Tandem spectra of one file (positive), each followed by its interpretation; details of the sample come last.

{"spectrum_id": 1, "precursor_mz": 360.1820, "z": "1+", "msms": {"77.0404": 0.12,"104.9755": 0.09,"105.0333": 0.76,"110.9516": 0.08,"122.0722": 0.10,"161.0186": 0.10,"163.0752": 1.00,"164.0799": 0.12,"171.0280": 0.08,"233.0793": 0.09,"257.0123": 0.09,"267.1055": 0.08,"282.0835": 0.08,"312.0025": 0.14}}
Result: Fragments: 163.0752 C10H11O2+, 105.0333 C7H5O+. The ion is C20H26NO5+. Confidence 0.96. Eluted at 2.6 min.

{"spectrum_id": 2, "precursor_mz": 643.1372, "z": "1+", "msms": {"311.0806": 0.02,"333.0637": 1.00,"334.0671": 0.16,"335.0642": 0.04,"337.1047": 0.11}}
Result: The ion is C24H28N8NaO8S2+. Confidence 0.98. Eluted at 3.2 min.

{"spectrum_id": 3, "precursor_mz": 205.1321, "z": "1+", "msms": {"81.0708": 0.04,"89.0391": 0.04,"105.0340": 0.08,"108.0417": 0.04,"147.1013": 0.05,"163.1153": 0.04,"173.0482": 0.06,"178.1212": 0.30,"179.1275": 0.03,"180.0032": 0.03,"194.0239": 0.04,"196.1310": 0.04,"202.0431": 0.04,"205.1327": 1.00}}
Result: Ion C10H18N2NaO+, likely [M+Na]+ of C10H18N2O; structure open. Another ion of the same compound would help confirm this. Confidence 0.93. Eluted at 3.2 min.

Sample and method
Instrument: maXis
Run details: run type: blank
Title: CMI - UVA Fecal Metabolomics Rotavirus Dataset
